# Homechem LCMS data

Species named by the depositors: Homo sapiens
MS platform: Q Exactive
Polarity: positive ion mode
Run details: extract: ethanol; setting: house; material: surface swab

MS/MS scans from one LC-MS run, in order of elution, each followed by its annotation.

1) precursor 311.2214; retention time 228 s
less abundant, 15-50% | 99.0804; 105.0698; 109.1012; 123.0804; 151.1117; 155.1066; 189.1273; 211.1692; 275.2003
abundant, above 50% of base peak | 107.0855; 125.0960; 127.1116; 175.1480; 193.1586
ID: Composition C18H31O4+; not identified further. (p = 1.00).
Peak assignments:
  m/z 99.0804 C6H11O+
  m/z 105.0698 C8H9+
  m/z 107.0855 C8H11+
  m/z 109.1012 C8H13+
  m/z 123.0804 C8H11O+ loss of C10H20O3
  m/z 125.0960 C8H13O+ loss of C10H18O3
  m/z 127.1116 C8H15O+ loss of C10H16O3
  m/z 151.1117 C10H15O+ loss of C8H16O3
  m/z 155.1066 C9H15O2+ loss of C9H16O2
  m/z 175.1480 C13H19+ loss of C5H12O4
  m/z 193.1586 C13H21O+ loss of C5H10O3
  m/z 211.1692 C13H23O2+ loss of C5H8O2
  m/z 275.2003 C18H27O2+ loss of 2 H2O

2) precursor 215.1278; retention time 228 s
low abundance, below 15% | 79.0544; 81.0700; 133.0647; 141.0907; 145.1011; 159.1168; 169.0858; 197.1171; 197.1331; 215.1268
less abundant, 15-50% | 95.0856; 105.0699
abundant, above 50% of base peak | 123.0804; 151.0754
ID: Composition C11H19O4+; not identified further. (p = 1.00).
Peak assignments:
  m/z 79.0544 C6H7+ loss of C5H12O4
  m/z 81.0700 C6H9+ loss of C5H10O4
  m/z 95.0856 C7H11+ loss of C4H8O4
  m/z 105.0699 C8H9+ loss of C3H10O4
  m/z 123.0804 C8H11O+ loss of C3H8O3
  m/z 133.0647 C9H9O+ loss of C2H10O3
  m/z 141.0907 C8H13O2+ loss of C3H6O2
  m/z 151.0754 C9H11O2+ loss of C2H8O2
  m/z 197.1171 C11H17O3+ loss of H2O
  m/z 215.1268 C11H19O4+ (precursor)

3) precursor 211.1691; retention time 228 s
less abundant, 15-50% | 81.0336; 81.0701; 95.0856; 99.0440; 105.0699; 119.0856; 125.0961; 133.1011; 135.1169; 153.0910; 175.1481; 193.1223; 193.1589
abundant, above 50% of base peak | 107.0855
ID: Composition C13H23O2+; not identified further. (p = 1.00).
Peak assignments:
  m/z 81.0336 C5H5O+ loss of C8H18O
  m/z 81.0701 C6H9+ loss of C7H14O2
  m/z 95.0856 C7H11+ loss of C6H12O2
  m/z 99.0440 C5H7O2+ loss of C8H16
  m/z 105.0699 C8H9+ loss of C5H14O2
  m/z 107.0855 C8H11+ loss of C5H12O2
  m/z 125.0961 C8H13O+ loss of C5H10O
  m/z 133.1011 C10H13+ loss of C3H10O2
  m/z 135.1169 C10H15+ loss of C3H8O2
  m/z 153.0910 C9H13O2+ loss of C4H10
  m/z 175.1481 C13H19+ loss of 2 H2O
  m/z 193.1589 C13H21O+ loss of H2O

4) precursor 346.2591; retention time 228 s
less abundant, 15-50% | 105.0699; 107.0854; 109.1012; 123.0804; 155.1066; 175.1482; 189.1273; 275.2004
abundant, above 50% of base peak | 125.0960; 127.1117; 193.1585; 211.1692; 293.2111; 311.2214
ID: C18H36NO5+; most likely C18H32O5 as [M+NH4]+. No structure assigned. (p = 0.91).
Peak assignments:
  m/z 105.0699 C8H9+
  m/z 107.0854 C8H11+
  m/z 109.1012 C8H13+
  m/z 123.0804 C8H11O+
  m/z 125.0960 C8H13O+
  m/z 127.1117 C8H15O+
  m/z 155.1066 C9H15O2+ loss of C9H21NO3
  m/z 175.1482 C13H19+ loss of C5H17NO5
  m/z 189.1273 C13H17O+ loss of C5H19NO4
  m/z 211.1692 C13H23O2+ loss of C5H13NO3
  m/z 275.2004 C18H27O2+ loss of H9NO3
  m/z 293.2111 C18H29O3+ loss of 2 H2O + NH3
  m/z 311.2214 C18H31O4+ loss of H2O + NH3

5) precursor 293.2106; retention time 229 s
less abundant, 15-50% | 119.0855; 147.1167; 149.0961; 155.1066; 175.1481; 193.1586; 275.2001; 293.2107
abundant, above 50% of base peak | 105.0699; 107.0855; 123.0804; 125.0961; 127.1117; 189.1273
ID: Composition C18H29O3+; not identified further. (p = 1.00).
Peak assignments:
  m/z 105.0699 C8H9+ loss of C10H20O3
  m/z 107.0855 C8H11+ loss of C10H18O3
  m/z 119.0855 C9H11+ loss of C9H18O3
  m/z 123.0804 C8H11O+ loss of C10H18O2
  m/z 125.0961 C8H13O+ loss of C10H16O2
  m/z 127.1117 C8H15O+ loss of C10H14O2
  m/z 147.1167 C11H15+ loss of C7H14O3
  m/z 149.0961 C10H13O+ loss of C8H16O2
  m/z 155.1066 C9H15O2+ loss of C9H14O
  m/z 175.1481 C13H19+ loss of C5H10O3
  m/z 189.1273 C13H17O+ loss of C5H12O2
  m/z 193.1586 C13H21O+ loss of C5H8O2
  m/z 275.2001 C18H27O2+ loss of H2O
  m/z 293.2107 C18H29O3+ (precursor)

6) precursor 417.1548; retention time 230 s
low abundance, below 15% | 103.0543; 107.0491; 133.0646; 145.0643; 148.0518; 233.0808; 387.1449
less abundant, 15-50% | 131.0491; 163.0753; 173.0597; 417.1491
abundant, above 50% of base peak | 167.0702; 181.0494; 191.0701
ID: Composition C22H25O8+; not identified further. (p = 0.97).
Peak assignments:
  m/z 103.0543 C8H7+
  m/z 107.0491 C7H7O+
  m/z 131.0491 C9H7O+
  m/z 133.0646 C9H9O+
  m/z 145.0643 C10H9O+
  m/z 163.0753 C10H11O2+
  m/z 167.0702 C9H11O3+
  m/z 173.0597 C11H9O2+
  m/z 181.0494 C9H9O4+
  m/z 191.0701 C11H11O3+
  m/z 233.0808 C13H13O4+ loss of C9H12O4
  m/z 387.1449 C21H23O7+ loss of CH2O

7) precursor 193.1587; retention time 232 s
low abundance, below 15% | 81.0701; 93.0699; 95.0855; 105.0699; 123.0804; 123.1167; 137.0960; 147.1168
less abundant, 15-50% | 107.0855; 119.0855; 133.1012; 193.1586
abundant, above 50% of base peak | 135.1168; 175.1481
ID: Composition C13H21O+; not identified further. (p = 1.00).
Peak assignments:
  m/z 81.0701 C6H9+ loss of C7H12O
  m/z 93.0699 C7H9+ loss of C6H12O
  m/z 95.0855 C7H11+ loss of C6H10O
  m/z 105.0699 C8H9+ loss of C5H12O
  m/z 107.0855 C8H11+ loss of C5H10O
  m/z 119.0855 C9H11+ loss of C4H10O
  m/z 123.0804 C8H11O+ loss of C5H10
  m/z 123.1167 C9H15+ loss of C4H6O
  m/z 133.1012 C10H13+ loss of C3H8O
  m/z 135.1168 C10H15+ loss of C3H6O
  m/z 137.0960 C9H13O+ loss of C4H8
  m/z 147.1168 C11H15+ loss of C2H6O
  m/z 175.1481 C13H19+ loss of H2O
  m/z 193.1586 C13H21O+ (precursor)

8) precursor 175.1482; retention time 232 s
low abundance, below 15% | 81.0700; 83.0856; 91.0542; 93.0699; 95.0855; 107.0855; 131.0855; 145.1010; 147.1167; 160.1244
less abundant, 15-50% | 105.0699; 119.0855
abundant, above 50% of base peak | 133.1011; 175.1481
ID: Composition C13H19+; not identified further. (p = 1.00).
Peak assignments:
  m/z 81.0700 C6H9+ loss of C7H10
  m/z 91.0542 C7H7+ loss of C6H12
  m/z 93.0699 C7H9+ loss of C6H10
  m/z 95.0855 C7H11+ loss of C6H8
  m/z 105.0699 C8H9+ loss of C5H10
  m/z 107.0855 C8H11+ loss of C5H8
  m/z 119.0855 C9H11+ loss of C4H8
  m/z 133.1011 C10H13+ loss of C3H6
  m/z 147.1167 C11H15+ loss of C2H4
  m/z 175.1481 C13H19+ (precursor)

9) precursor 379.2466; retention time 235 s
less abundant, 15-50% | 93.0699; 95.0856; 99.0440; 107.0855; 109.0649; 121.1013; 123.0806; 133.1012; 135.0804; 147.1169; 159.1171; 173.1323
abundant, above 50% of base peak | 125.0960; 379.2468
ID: C22H35O5+; most likely C22H34O5 as [M+H]+. No structure assigned. (p = 0.80).
Peak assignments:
  m/z 93.0699 C7H9+
  m/z 95.0856 C7H11+
  m/z 99.0440 C5H7O2+
  m/z 107.0855 C8H11+
  m/z 109.0649 C7H9O+
  m/z 121.1013 C9H13+
  m/z 123.0806 C8H11O+
  m/z 125.0960 C8H13O+
  m/z 133.1012 C10H13+
  m/z 135.0804 C9H11O+
  m/z 147.1169 C11H15+
  m/z 159.1171 C12H15+
  m/z 173.1323 C13H17+
  m/z 379.2468 C22H35O5+ (precursor)

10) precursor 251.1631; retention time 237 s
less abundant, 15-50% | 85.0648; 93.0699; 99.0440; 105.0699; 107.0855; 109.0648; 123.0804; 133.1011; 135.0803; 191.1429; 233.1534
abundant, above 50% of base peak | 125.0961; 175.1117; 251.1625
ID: Level 3: related to the [M+H-2H2O]+ ion of Dihydroartemisinin, CC1CCC2C(C)C(O)OC3OC4(C)CCC1C32OO4, with +H2 (+2.0157 Da). That gives C15H23O3+. Treat the relationship as a lead only.
Peak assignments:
  m/z 85.0648 C5H9O+ loss of C10H14O2
  m/z 93.0699 C7H9+ loss of C8H14O3
  m/z 105.0699 C8H9+ loss of C7H14O3
  m/z 107.0855 C8H11+ loss of C7H12O3
  m/z 109.0648 C7H9O+ loss of C8H14O2
  m/z 123.0804 C8H11O+ loss of C7H12O2
  m/z 125.0961 C8H13O+ loss of C7H10O2
  m/z 133.1011 C10H13+ loss of C5H10O3
  m/z 135.0803 C9H11O+ loss of C6H12O2
  m/z 175.1117 C12H15O+ loss of C3H8O2
  m/z 191.1429 C13H19O+ loss of C2H4O2
  m/z 233.1534 C15H21O2+ loss of H2O
  m/z 251.1625 C15H23O3+ (precursor)

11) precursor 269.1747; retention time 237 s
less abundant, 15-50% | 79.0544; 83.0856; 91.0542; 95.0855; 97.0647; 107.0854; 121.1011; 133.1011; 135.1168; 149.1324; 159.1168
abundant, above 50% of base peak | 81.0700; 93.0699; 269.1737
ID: Composition C15H25O4+; not identified further. (p = 1.00).
Peak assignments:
  m/z 79.0544 C6H7+ loss of C9H18O4
  m/z 81.0700 C6H9+ loss of C9H16O4
  m/z 83.0856 C6H11+ loss of C9H14O4
  m/z 91.0542 C7H7+ loss of C8H18O4
  m/z 93.0699 C7H9+ loss of C8H16O4
  m/z 95.0855 C7H11+ loss of C8H14O4
  m/z 97.0647 C6H9O+ loss of C9H16O3
  m/z 107.0854 C8H11+ loss of C7H14O4
  m/z 121.1011 C9H13+ loss of C6H12O4
  m/z 133.1011 C10H13+ loss of C5H12O4
  m/z 135.1168 C10H15+ loss of C5H10O4
  m/z 149.1324 C11H17+ loss of C4H8O4
  m/z 159.1168 C12H15+ loss of C3H10O4
  m/z 269.1737 C15H25O4+ (precursor)

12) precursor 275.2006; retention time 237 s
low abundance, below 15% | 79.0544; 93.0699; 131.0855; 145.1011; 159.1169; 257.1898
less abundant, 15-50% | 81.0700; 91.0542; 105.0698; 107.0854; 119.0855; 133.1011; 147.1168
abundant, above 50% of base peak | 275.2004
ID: Composition C18H27O2+; not identified further. Likely class: Fatty Acyls. (p = 1.00).
Peak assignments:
  m/z 79.0544 C6H7+ loss of C12H20O2
  m/z 81.0700 C6H9+ loss of C12H18O2
  m/z 91.0542 C7H7+ loss of C11H20O2
  m/z 93.0699 C7H9+ loss of C11H18O2
  m/z 105.0698 C8H9+ loss of C10H18O2
  m/z 107.0854 C8H11+ loss of C10H16O2
  m/z 119.0855 C9H11+ loss of C9H16O2
  m/z 131.0855 C10H11+ loss of C8H16O2
  m/z 133.1011 C10H13+ loss of C8H14O2
  m/z 145.1011 C11H13+ loss of C7H14O2
  m/z 147.1168 C11H15+ loss of C7H12O2
  m/z 159.1169 C12H15+ loss of C6H12O2
  m/z 257.1898 C18H25O+ loss of H2O
  m/z 275.2004 C18H27O2+ (precursor)

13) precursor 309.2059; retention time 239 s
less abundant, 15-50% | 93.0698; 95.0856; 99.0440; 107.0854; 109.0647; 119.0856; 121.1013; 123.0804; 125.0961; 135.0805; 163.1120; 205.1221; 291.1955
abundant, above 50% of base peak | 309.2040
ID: Not annotated.

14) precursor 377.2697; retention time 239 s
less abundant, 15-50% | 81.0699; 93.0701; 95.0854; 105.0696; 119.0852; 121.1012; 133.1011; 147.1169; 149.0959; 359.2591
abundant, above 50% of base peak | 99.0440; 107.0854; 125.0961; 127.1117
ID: Ion formula probably C23H37O4+. This ion alone may not settle the call. (p = 0.65).
Peak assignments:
  m/z 81.0699 C6H9+
  m/z 93.0701 C7H9+
  m/z 95.0854 C7H11+
  m/z 99.0440 C5H7O2+
  m/z 105.0696 C8H9+
  m/z 107.0854 C8H11+
  m/z 119.0852 C9H11+
  m/z 121.1012 C9H13+
  m/z 125.0961 C8H13O+
  m/z 127.1117 C8H15O+
  m/z 133.1011 C10H13+
  m/z 147.1169 C11H15+
  m/z 149.0959 C10H13O+
  m/z 359.2591 C23H35O3+ loss of H2O

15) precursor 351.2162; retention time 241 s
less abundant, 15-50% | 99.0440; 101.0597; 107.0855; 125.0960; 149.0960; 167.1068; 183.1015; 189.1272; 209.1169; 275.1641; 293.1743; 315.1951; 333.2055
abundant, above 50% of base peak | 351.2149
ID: Composition C20H31O5+; not identified further. (p = 1.00).
Peak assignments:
  m/z 99.0440 C5H7O2+
  m/z 101.0597 C5H9O2+
  m/z 107.0855 C8H11+
  m/z 125.0960 C8H13O+
  m/z 149.0960 C10H13O+
  m/z 167.1068 C10H15O2+ loss of C10H16O3
  m/z 183.1015 C10H15O3+ loss of C10H16O2
  m/z 189.1272 C13H17O+ loss of C7H14O4
  m/z 209.1169 C12H17O3+ loss of C8H14O2
  m/z 275.1641 C17H23O3+ loss of C3H8O2
  m/z 293.1743 C17H25O4+ loss of C3H6O
  m/z 315.1951 C20H27O3+ loss of 2 H2O
  m/z 333.2055 C20H29O4+ loss of H2O
  m/z 351.2149 C20H31O5+ (precursor)

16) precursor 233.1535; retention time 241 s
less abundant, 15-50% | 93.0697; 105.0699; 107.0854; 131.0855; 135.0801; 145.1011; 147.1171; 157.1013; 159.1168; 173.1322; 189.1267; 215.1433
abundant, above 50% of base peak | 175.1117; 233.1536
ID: Composition C15H21O2+; not identified further. (p = 1.00).
Peak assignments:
  m/z 93.0697 C7H9+ loss of C8H12O2
  m/z 105.0699 C8H9+ loss of C7H12O2
  m/z 107.0854 C8H11+ loss of C7H10O2
  m/z 131.0855 C10H11+ loss of C5H10O2
  m/z 135.0801 C9H11O+ loss of C6H10O
  m/z 145.1011 C11H13+ loss of C4H8O2
  m/z 147.1171 C11H15+ loss of C4H6O2
  m/z 157.1013 C12H13+ loss of C3H8O2
  m/z 159.1168 C12H15+ loss of C3H6O2
  m/z 173.1322 C13H17+ loss of C2H4O2
  m/z 175.1117 C12H15O+ loss of C3H6O
  m/z 189.1267 C13H17O+ loss of C2H4O
  m/z 215.1433 C15H19O+ loss of H2O
  m/z 233.1536 C15H21O2+ (precursor)

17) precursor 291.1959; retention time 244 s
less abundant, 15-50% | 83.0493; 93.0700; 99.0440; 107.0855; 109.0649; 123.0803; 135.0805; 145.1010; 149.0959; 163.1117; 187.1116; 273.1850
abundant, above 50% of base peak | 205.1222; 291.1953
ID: Composition C18H27O3+; not identified further. (p = 1.00).
Peak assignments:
  m/z 83.0493 C5H7O+
  m/z 93.0700 C7H9+ loss of C11H18O3
  m/z 99.0440 C5H7O2+ loss of C13H20O
  m/z 107.0855 C8H11+ loss of C10H16O3
  m/z 109.0649 C7H9O+ loss of C11H18O2
  m/z 123.0803 C8H11O+ loss of C10H16O2
  m/z 135.0805 C9H11O+ loss of C9H16O2
  m/z 145.1010 C11H13+ loss of C7H14O3
  m/z 149.0959 C10H13O+ loss of C8H14O2
  m/z 163.1117 C11H15O+ loss of C7H12O2
  m/z 187.1116 C13H15O+ loss of C5H12O2
  m/z 205.1222 C13H17O2+ loss of C5H10O
  m/z 273.1850 C18H25O2+ loss of H2O
  m/z 291.1953 C18H27O3+ (precursor)

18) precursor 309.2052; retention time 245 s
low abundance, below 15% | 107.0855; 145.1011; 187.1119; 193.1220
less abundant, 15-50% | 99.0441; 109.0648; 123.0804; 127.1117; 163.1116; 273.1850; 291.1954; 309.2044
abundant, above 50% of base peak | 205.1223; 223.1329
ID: Composition C18H29O4+; not identified further. (p = 0.99).
Peak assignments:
  m/z 99.0441 C5H7O2+
  m/z 107.0855 C8H11+
  m/z 109.0648 C7H9O+
  m/z 123.0804 C8H11O+ loss of C10H18O3
  m/z 127.1117 C8H15O+ loss of C10H14O3
  m/z 145.1011 C11H13+ loss of C7H16O4
  m/z 163.1116 C11H15O+ loss of C7H14O3
  m/z 193.1220 C12H17O2+ loss of C6H12O2
  m/z 205.1223 C13H17O2+ loss of C5H12O2
  m/z 223.1329 C13H19O3+ loss of C5H10O
  m/z 273.1850 C18H25O2+ loss of 2 H2O
  m/z 291.1954 C18H27O3+ loss of H2O
  m/z 309.2044 C18H29O4+ (precursor)

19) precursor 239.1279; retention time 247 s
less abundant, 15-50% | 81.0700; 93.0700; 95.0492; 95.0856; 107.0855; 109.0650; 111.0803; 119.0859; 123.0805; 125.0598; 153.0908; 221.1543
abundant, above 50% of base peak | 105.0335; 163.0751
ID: C13H19O4+; most likely C13H18O4 as [M+H]+. No structure assigned. (p = 0.94).
Peak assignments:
  m/z 81.0700 C6H9+ loss of C7H10O4
  m/z 93.0700 C7H9+ loss of C6H10O4
  m/z 95.0492 C6H7O+ loss of C7H12O3
  m/z 95.0856 C7H11+ loss of C6H8O4
  m/z 105.0335 C7H5O+ loss of C6H14O3
  m/z 107.0855 C8H11+ loss of C5H8O4
  m/z 109.0650 C7H9O+ loss of C6H10O3
  m/z 111.0803 C7H11O+ loss of C6H8O3
  m/z 119.0859 C9H11+ loss of C4H8O4
  m/z 123.0805 C8H11O+ loss of C5H8O3
  m/z 125.0598 C7H9O2+ loss of C6H10O2
  m/z 153.0908 C9H13O2+ loss of C4H6O2
  m/z 163.0751 C10H11O2+ loss of C3H8O2

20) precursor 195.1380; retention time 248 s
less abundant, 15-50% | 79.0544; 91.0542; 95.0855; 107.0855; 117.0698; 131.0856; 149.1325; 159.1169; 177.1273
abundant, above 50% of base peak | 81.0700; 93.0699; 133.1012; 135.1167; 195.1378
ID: Composition C12H19O2+; not identified further. (p = 1.00).
Peak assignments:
  m/z 79.0544 C6H7+ loss of C6H12O2
  m/z 81.0700 C6H9+ loss of C6H10O2
  m/z 91.0542 C7H7+ loss of C5H12O2
  m/z 93.0699 C7H9+ loss of C5H10O2
  m/z 95.0855 C7H11+ loss of C5H8O2
  m/z 107.0855 C8H11+ loss of C4H8O2
  m/z 117.0698 C9H9+ loss of C3H10O2
  m/z 131.0856 C10H11+ loss of C2H8O2
  m/z 133.1012 C10H13+ loss of C2H6O2
  m/z 135.1167 C10H15+ loss of C2H4O2
  m/z 149.1325 C11H17+ loss of CH2O2
  m/z 159.1169 C12H15+ loss of 2 H2O
  m/z 177.1273 C12H17O+ loss of H2O
  m/z 195.1378 C12H19O2+ (precursor)

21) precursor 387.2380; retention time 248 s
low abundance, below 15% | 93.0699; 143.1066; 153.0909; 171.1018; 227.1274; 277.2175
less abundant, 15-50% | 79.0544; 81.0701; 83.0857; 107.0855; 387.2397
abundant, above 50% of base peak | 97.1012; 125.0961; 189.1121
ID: C20H35O7+; most likely C20H34O7 as [M+H]+. No structure assigned. (p = 0.92).
Peak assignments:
  m/z 79.0544 C6H7+
  m/z 81.0701 C6H9+
  m/z 83.0857 C6H11+
  m/z 93.0699 C7H9+
  m/z 97.1012 C7H13+
  m/z 107.0855 C8H11+
  m/z 125.0961 C8H13O+
  m/z 143.1066 C8H15O2+
  m/z 153.0909 C9H13O2+
  m/z 171.1018 C9H15O3+
  m/z 189.1121 C9H17O4+ loss of C11H18O3
  m/z 227.1274 C12H19O4+ loss of C8H16O3
  m/z 387.2397 C20H35O7+ (precursor)
Possible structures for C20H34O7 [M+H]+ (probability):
  CCOC(=O)CCCCCCCC(=O)OC(=O)CCCCCCCC(=O)O (in silico), p=0.14
  other, p=0.86

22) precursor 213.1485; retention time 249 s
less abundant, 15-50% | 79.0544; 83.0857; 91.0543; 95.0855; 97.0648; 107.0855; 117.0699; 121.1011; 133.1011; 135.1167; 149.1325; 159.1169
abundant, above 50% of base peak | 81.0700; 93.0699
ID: Composition C12H21O3+; not identified further. (p = 1.00).
Peak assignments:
  m/z 79.0544 C6H7+ loss of C6H14O3
  m/z 81.0700 C6H9+ loss of C6H12O3
  m/z 83.0857 C6H11+ loss of C6H10O3
  m/z 91.0543 C7H7+ loss of C5H14O3
  m/z 93.0699 C7H9+ loss of C5H12O3
  m/z 95.0855 C7H11+ loss of C5H10O3
  m/z 97.0648 C6H9O+ loss of C6H12O2
  m/z 107.0855 C8H11+ loss of C4H10O3
  m/z 117.0699 C9H9+ loss of C3H12O3
  m/z 121.1011 C9H13+ loss of C3H8O3
  m/z 133.1011 C10H13+ loss of C2H8O3
  m/z 135.1167 C10H15+ loss of C2H6O3
  m/z 149.1325 C11H17+ loss of CH2O2 + H2O
  m/z 159.1169 C12H15+ loss of 3 H2O

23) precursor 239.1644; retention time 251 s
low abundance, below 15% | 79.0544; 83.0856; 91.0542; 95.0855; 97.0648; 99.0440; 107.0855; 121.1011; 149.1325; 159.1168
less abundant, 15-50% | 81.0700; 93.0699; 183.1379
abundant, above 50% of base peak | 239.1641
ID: Composition C14H23O3+; not identified further. (p = 1.00).
Peak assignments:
  m/z 79.0544 C6H7+ loss of C8H16O3
  m/z 81.0700 C6H9+ loss of C8H14O3
  m/z 83.0856 C6H11+ loss of C8H12O3
  m/z 91.0542 C7H7+ loss of C7H16O3
  m/z 93.0699 C7H9+ loss of C7H14O3
  m/z 95.0855 C7H11+ loss of C7H12O3
  m/z 97.0648 C6H9O+ loss of C8H14O2
  m/z 99.0440 C5H7O2+ loss of C9H16O
  m/z 107.0855 C8H11+ loss of C6H12O3
  m/z 121.1011 C9H13+ loss of C5H10O3
  m/z 149.1325 C11H17+ loss of C3H6O3
  m/z 159.1168 C12H15+ loss of C2H8O3
  m/z 183.1379 C11H19O2+ loss of C3H4O
  m/z 239.1641 C14H23O3+ (precursor)

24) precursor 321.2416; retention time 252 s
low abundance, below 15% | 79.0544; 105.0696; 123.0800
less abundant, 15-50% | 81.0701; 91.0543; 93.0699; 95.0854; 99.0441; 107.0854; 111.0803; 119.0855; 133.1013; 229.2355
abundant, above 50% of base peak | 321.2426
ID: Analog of FA 18:4; mass difference +44.0262, +C2H4O. Likely C20H32O3, observed as [M+H]+. The formula is firmer than the structure.
Peak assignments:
  m/z 79.0544 C6H7+
  m/z 81.0701 C6H9+
  m/z 91.0543 C7H7+
  m/z 93.0699 C7H9+
  m/z 95.0854 C7H11+
  m/z 99.0441 C5H7O2+
  m/z 105.0696 C8H9+
  m/z 107.0854 C8H11+
  m/z 111.0803 C7H11O+
  m/z 119.0855 C9H11+
  m/z 123.0800 C8H11O+ loss of C12H22O2
  m/z 133.1013 C10H13+ loss of C10H20O3
  m/z 321.2426 C20H33O3+ (precursor)

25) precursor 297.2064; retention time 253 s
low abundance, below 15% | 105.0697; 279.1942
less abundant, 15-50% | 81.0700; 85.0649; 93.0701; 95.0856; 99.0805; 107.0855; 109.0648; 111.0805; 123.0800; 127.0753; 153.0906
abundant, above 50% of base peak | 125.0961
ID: Composition C17H29O4+; not identified further. (p = 0.97).
Peak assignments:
  m/z 81.0700 C6H9+
  m/z 85.0649 C5H9O+
  m/z 93.0701 C7H9+
  m/z 95.0856 C7H11+
  m/z 99.0805 C6H11O+ loss of C11H18O3
  m/z 105.0697 C8H9+ loss of C9H20O4
  m/z 107.0855 C8H11+ loss of C9H18O4
  m/z 109.0648 C7H9O+ loss of C10H20O3
  m/z 111.0805 C7H11O+ loss of C10H18O3
  m/z 123.0800 C8H11O+ loss of C9H18O3
  m/z 125.0961 C8H13O+ loss of C9H16O3
  m/z 127.0753 C7H11O2+ loss of C10H18O2
  m/z 153.0906 C9H13O2+ loss of C8H16O2

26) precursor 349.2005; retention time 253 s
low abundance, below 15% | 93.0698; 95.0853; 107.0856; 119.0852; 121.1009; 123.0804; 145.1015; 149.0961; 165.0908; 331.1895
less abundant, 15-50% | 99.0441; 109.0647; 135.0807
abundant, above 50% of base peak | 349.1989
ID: Composition C20H29O5+; not identified further. Possibly formed in the source. (p = 0.95).
Peak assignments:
  m/z 93.0698 C7H9+
  m/z 95.0853 C7H11+
  m/z 99.0441 C5H7O2+
  m/z 107.0856 C8H11+
  m/z 109.0647 C7H9O+
  m/z 119.0852 C9H11+
  m/z 121.1009 C9H13+
  m/z 123.0804 C8H11O+
  m/z 135.0807 C9H11O+
  m/z 145.1015 C11H13+
  m/z 149.0961 C10H13O+
  m/z 165.0908 C10H13O2+ loss of C10H16O3
  m/z 331.1895 C20H27O4+ loss of H2O
  m/z 349.1989 C20H29O5+ (precursor)

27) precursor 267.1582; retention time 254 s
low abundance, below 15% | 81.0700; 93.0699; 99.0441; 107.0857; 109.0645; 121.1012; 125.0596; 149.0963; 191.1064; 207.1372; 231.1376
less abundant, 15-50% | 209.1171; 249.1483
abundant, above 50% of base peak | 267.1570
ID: Unknown.

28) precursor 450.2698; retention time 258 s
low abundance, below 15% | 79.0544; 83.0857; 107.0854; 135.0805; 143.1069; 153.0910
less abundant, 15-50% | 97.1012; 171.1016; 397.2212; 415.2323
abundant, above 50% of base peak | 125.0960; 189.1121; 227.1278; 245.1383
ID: Ion formula probably C21H40NO9+.
Peak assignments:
  m/z 79.0544 C6H7+
  m/z 83.0857 C6H11+
  m/z 97.1012 C7H13+
  m/z 107.0854 C8H11+
  m/z 125.0960 C8H13O+
  m/z 135.0805 C9H11O+
  m/z 153.0910 C9H13O2+
  m/z 171.1016 C9H15O3+
  m/z 189.1121 C9H17O4+
  m/z 227.1278 C12H19O4+
  m/z 245.1383 C12H21O5+
  m/z 397.2212 C21H33O7+ loss of 2 H2O + NH3
  m/z 415.2323 C21H35O8+ loss of H2O + NH3

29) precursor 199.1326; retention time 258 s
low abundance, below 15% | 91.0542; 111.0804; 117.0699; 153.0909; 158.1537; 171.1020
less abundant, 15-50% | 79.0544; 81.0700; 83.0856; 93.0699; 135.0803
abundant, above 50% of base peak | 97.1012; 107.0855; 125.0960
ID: Composition C11H19O3+; not identified further. (p = 1.00).
Peak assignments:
  m/z 79.0544 C6H7+ loss of C5H12O3
  m/z 81.0700 C6H9+ loss of C5H10O3
  m/z 83.0856 C6H11+ loss of C5H8O3
  m/z 91.0542 C7H7+ loss of C4H12O3
  m/z 93.0699 C7H9+ loss of C4H10O3
  m/z 97.1012 C7H13+ loss of C4H6O3
  m/z 107.0855 C8H11+ loss of C3H8O3
  m/z 111.0804 C7H11O+ loss of C4H8O2
  m/z 117.0699 C9H9+ loss of C2H10O3
  m/z 125.0960 C8H13O+ loss of C3H6O2
  m/z 135.0803 C9H11O+ loss of C2H8O2
  m/z 153.0909 C9H13O2+ loss of C2H6O
  m/z 171.1020 C9H15O3+ loss of C2H4
Possible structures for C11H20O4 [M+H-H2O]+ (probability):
  azelaic acid monoethyl ester, CCOC(=O)CCCCCCCC(=O)O, p=0.30
  other, p=0.70

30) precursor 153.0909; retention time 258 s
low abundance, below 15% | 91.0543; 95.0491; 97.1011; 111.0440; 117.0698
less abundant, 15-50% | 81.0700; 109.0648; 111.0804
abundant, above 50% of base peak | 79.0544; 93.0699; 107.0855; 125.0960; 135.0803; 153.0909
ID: Composition C9H13O2+; not identified further. (p = 1.00).
Peak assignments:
  m/z 79.0544 C6H7+ loss of C3H6O2
  m/z 81.0700 C6H9+ loss of C3H4O2
  m/z 91.0543 C7H7+ loss of C2H6O2
  m/z 93.0699 C7H9+ loss of C2H4O2
  m/z 95.0491 C6H7O+ loss of C3H6O
  m/z 97.1011 C7H13+ loss of C2O2
  m/z 107.0855 C8H11+ loss of CH2O2
  m/z 109.0648 C7H9O+ loss of C2H4O
  m/z 111.0440 C6H7O2+ loss of C3H6
  m/z 111.0804 C7H11O+ loss of C2H2O
  m/z 117.0698 C9H9+ loss of 2 H2O
  m/z 125.0960 C8H13O+ loss of CO
  m/z 135.0803 C9H11O+ loss of H2O
  m/z 153.0909 C9H13O2+ (precursor)

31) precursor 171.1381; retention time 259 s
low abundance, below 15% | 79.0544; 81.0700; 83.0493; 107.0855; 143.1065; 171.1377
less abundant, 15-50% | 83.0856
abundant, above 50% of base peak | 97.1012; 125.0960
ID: Composition C10H19O2+; not identified further. Likely class: Fatty Acyls. (p = 1.00).
Peak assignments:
  m/z 79.0544 C6H7+ loss of C4H12O2
  m/z 81.0700 C6H9+ loss of C4H10O2
  m/z 83.0856 C6H11+ loss of C4H8O2
  m/z 97.1012 C7H13+ loss of C3H6O2
  m/z 107.0855 C8H11+ loss of C2H8O2
  m/z 125.0960 C8H13O+ loss of C2H6O
  m/z 171.1377 C10H19O2+ (precursor)

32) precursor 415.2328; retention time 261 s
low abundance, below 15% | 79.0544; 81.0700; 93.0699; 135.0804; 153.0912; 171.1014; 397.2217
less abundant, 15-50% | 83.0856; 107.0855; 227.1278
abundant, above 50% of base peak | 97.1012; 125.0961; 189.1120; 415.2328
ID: Composition C21H35O8+; not identified further. (p = 0.94).
Peak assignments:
  m/z 79.0544 C6H7+
  m/z 81.0700 C6H9+
  m/z 83.0856 C6H11+
  m/z 93.0699 C7H9+
  m/z 97.1012 C7H13+
  m/z 107.0855 C8H11+
  m/z 125.0961 C8H13O+
  m/z 135.0804 C9H11O+
  m/z 153.0912 C9H13O2+
  m/z 171.1014 C9H15O3+
  m/z 189.1120 C9H17O4+
  m/z 227.1278 C12H19O4+ loss of C9H16O4
  m/z 397.2217 C21H33O7+ loss of H2O
  m/z 415.2328 C21H35O8+ (precursor)

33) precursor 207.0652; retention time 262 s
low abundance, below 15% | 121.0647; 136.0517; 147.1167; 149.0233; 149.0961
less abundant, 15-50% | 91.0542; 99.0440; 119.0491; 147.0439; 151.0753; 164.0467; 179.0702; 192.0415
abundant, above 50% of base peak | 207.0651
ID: Composition C11H11O4+; not identified further. (p = 1.00).
Peak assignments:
  m/z 91.0542 C7H7+ loss of C4H4O4
  m/z 99.0440 C5H7O2+ loss of C6H4O2
  m/z 119.0491 C8H7O+ loss of C3H4O3
  m/z 121.0647 C8H9O+ loss of C3H2O3
  m/z 136.0517 C8H8O2+•
  m/z 147.0439 C9H7O2+ loss of C2H4O2
  m/z 149.0233 C8H5O3+ loss of C3H6O
  m/z 151.0753 C9H11O2+ loss of C2O2
  m/z 164.0467 C9H8O3+•
  m/z 179.0702 C10H11O3+ loss of CO
  m/z 192.0415 C10H8O4+•
  m/z 207.0651 C11H11O4+ (precursor)
